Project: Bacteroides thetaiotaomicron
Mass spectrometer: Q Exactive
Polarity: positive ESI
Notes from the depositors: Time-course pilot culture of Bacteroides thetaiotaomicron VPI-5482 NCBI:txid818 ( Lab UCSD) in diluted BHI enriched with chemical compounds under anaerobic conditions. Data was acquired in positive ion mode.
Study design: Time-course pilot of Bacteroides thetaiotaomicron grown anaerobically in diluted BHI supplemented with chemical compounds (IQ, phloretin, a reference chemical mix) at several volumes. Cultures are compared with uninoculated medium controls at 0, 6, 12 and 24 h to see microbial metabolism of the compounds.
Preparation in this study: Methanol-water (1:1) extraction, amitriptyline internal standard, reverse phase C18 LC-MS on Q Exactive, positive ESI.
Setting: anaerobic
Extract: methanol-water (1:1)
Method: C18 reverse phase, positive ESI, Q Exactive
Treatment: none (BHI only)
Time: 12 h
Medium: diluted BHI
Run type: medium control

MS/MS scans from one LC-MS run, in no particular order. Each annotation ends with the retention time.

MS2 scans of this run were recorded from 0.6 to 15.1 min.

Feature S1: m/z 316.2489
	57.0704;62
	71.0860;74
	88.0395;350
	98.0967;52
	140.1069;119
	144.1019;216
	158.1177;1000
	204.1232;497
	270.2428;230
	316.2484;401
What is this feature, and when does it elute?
The ion is C17H34NO4+. Likely class: Carboxylic acids and derivatives. Confidence 1.00. Observed at 8.25 min.

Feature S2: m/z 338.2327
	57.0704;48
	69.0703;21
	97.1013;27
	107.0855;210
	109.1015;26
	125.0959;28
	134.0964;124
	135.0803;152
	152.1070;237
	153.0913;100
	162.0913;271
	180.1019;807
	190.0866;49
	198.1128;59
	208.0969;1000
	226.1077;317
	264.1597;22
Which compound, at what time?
The ion is C19H32NO4+. Confidence 1.00. Observed at 11.34 min.

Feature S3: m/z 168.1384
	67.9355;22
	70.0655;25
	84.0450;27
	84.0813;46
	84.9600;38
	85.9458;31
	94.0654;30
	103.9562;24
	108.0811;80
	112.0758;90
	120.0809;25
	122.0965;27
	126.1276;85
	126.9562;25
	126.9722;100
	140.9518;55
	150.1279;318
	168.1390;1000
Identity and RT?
The ion is C10H18NO+. Confidence 0.99. Observed at 7.05 min.

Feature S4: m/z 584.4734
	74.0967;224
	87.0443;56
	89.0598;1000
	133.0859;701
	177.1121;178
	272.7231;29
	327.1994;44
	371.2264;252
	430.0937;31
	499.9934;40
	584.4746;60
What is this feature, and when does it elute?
The ion is C30H66NO9+. Confidence 0.97. Observed at 11.38 min.

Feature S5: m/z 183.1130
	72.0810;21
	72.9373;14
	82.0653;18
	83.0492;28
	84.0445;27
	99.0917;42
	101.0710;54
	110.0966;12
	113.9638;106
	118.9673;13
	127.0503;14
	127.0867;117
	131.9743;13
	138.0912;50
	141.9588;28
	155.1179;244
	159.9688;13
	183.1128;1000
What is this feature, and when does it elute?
The ion is C9H15N2O2+. Possibly formed in the source. Confidence 0.96. Observed at 4.40 min.

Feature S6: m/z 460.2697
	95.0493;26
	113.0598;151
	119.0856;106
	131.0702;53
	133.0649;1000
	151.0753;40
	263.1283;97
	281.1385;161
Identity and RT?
Best ion formula, uncertain: C26H38NO6+. Confidence 0.84. Observed at 10.68 min.

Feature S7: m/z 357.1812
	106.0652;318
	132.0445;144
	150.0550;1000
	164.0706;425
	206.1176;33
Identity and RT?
Ion C20H25N2O4+, likely [M+H]+ of C20H24N2O4; structure open. Likely class: Benzene and substituted derivatives. Confidence 0.91. Observed at 10.82 min.
Structure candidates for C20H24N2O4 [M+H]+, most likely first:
CCCCOC(=O)Nc1ccc(Cc2ccc(NC(=O)OC)cc2)cc1: 17%
other: 83%

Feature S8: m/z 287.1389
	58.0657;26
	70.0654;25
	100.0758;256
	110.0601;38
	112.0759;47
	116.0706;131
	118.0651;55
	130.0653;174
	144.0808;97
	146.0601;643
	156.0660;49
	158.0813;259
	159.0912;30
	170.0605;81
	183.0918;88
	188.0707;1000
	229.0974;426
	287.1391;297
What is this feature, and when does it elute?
The ion is C16H19N2O3+. Confidence 1.00. Observed at 7.49 min.

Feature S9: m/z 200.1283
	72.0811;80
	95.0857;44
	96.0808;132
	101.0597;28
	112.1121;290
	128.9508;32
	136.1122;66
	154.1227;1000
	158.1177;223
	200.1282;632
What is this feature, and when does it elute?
Ion C10H18NO3+, likely [M+H]+ of C10H17NO3; structure open. Likely class: Carboxylic acids and derivatives. Confidence 0.75. Observed at 5.89 min.
Structure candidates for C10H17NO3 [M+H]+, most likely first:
3-methyl-2-[[(Z)-4-oxopent-2-en-2-yl]amino]butanoic acid, CC(=O)C=C(C)NC(C(=O)O)C(C)C: 45%
other: 55%

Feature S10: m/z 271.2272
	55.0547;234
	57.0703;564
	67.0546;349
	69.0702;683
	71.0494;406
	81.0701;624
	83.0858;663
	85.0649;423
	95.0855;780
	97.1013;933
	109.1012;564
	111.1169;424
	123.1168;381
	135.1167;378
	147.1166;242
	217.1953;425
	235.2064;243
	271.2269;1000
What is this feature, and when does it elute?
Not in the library, but it fragments like FA 18:2;O offset by -26.0157 = -C2H2. So [M+H]+ of C16H30O3. Suggests C2H2 fewer. Treat the relationship as a lead only. Observed at 11.05 min.

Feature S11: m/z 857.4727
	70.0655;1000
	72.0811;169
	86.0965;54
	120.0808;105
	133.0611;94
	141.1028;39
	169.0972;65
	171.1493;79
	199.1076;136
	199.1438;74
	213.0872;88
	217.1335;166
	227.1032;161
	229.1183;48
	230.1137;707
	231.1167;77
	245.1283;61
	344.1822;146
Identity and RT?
The ion is C42H65N8O11+. Likely class: Carboxylic acids and derivatives. Confidence 0.93. Observed at 5.67 min.

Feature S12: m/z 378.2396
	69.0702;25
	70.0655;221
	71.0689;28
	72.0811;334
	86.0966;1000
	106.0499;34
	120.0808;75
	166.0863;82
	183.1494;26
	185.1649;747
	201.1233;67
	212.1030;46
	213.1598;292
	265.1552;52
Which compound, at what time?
Ion C20H32N3O4+, likely [M+H]+ of C20H31N3O4; structure open. Likely class: Polypeptides. Confidence 0.99. Observed at 4.58 min.
Structure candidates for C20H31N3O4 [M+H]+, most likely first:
Ile-Val-Phe, CCC(C)C(N)C(=O)NC(C(=O)NC(Cc1ccccc1)C(=O)O)C(C)C: 44%
Leu-Val-Phe, CC(C)CC(N)C(=O)NC(C(=O)NC(Cc1ccccc1)C(=O)O)C(C)C: 4%
Val-Ile-Phe, CCC(C)C(NC(=O)C(N)C(C)C)C(=O)NC(Cc1ccccc1)C(=O)O: 3%
other: 49%

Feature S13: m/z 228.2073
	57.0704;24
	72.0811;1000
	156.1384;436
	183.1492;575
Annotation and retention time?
The ion is C12H26N3O+. Confidence 0.92. Observed at 5.79 min.

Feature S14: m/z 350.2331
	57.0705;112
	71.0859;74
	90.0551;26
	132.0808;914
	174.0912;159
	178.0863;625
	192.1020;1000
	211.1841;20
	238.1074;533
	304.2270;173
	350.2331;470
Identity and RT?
Ion C20H32NO4+, likely [M+H]+ of C20H31NO4; structure open. Likely class: Carboxylic acids and derivatives. Confidence 1.00. Observed at 8.78 min.
Structure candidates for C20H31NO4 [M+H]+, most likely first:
CCCCC(CC)COC(=O)CCNC(Cc1ccccc1)C(=O)O (in silico): 16%
other: 84%

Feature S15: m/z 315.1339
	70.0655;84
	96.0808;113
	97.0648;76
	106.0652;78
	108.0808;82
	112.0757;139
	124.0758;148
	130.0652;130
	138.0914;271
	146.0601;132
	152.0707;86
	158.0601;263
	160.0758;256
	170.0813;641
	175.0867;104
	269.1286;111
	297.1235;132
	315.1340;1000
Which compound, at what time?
Ion C17H19N2O4+, likely [M+H]+ of C17H18N2O4; structure open. Confidence 0.87. Observed at 5.14 min.

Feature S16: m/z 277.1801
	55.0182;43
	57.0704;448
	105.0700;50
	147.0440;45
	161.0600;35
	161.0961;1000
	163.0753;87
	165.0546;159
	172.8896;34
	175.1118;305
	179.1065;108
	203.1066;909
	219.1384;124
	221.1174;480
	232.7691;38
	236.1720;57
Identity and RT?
The ion is C17H25O3+. Confidence 1.00. Observed at 11.07 min.

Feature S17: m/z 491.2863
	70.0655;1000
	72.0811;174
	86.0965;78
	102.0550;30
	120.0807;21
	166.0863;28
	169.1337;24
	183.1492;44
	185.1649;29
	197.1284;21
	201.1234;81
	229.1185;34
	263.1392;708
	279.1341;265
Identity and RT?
Ion C25H39N4O6+, likely [M+H]+ of C25H38N4O6; structure open. Confidence 0.98. Observed at 4.06 min.

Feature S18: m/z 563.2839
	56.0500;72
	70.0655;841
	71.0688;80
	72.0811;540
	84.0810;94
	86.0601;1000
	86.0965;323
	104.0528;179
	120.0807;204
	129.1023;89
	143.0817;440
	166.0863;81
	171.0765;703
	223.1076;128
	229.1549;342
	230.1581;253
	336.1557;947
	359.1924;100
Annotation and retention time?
Ion C26H39N6O8+, likely [M+H]+ of C26H38N6O8; structure open. Confidence 0.92. Observed at 4.38 min.

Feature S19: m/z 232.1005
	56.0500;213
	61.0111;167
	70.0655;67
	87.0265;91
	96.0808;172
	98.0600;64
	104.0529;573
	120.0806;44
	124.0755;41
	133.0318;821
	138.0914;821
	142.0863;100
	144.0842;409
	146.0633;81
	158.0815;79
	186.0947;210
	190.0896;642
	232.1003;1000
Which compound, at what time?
Ion C10H18NO3S+, likely [M+H]+ of C10H17NO3S; structure open. Likely class: Carboxylic acids and derivatives. Confidence 0.70. Observed at 6.11 min.
Structure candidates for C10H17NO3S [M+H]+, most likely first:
CSCCC(NC(C)=CC(C)=O)C(=O)O (in silico): 19%
other: 81%

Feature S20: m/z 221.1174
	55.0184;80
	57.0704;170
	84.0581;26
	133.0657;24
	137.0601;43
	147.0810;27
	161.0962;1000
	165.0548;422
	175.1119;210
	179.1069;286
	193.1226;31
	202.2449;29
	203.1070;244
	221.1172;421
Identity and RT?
The ion is C13H17O3+. Confidence 1.00. Observed at 11.06 min.

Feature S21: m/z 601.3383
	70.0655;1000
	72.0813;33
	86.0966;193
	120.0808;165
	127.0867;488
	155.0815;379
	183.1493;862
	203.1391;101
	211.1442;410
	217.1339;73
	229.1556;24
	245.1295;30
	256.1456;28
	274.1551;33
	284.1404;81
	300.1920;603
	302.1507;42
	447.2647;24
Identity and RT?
The ion is C30H45N6O7+. Likely class: Polypeptides. Confidence 0.99. Observed at 5.15 min.

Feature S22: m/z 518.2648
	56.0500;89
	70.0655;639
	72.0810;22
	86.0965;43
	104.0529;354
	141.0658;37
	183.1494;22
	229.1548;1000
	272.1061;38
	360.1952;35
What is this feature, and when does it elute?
Ion C22H40N5O7S+, likely [M+H]+ of C22H39N5O7S; structure open. Confidence 0.99. Observed at 4.00 min.

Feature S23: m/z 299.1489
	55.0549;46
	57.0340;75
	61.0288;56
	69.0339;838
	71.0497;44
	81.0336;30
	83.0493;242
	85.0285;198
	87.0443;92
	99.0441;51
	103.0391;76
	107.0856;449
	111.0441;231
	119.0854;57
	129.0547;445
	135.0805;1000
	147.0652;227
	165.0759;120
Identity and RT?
Ion C15H23O6+, likely [M+H]+ of C15H22O6; structure open. Confidence 0.98. Observed at 10.29 min.
Structure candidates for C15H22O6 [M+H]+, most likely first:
Cc1ccc(C2OCC(O)C(C(O)C(O)CO)O2)cc1C: 14%
Cc1ccc(C2OC(CO)C(O)C(C(O)CO)O2)cc1C: 11%
Cc1ccc(C2OCC(O)C(C(O)C(O)CO)O2)c(C)c1: 5%
other: 70%

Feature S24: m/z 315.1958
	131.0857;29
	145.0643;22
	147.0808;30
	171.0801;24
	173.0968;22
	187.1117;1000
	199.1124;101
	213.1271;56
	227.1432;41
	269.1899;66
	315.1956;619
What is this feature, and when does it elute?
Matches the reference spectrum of 1,4a-dimethyl-9-oxo-7-propan-2-yl-3,4,10,10a-tetrahydro-2H-phenanthrene-1-carboxylic acid. Formula C20H26O3, ion [M+H]+, structure CC(C)c1ccc2c(c1)C(=O)CC1C(C)(C(=O)O)CCCC21C. Compound class: Lipids and lipid-like molecules / Prenol lipids. Observed at 10.85 min.
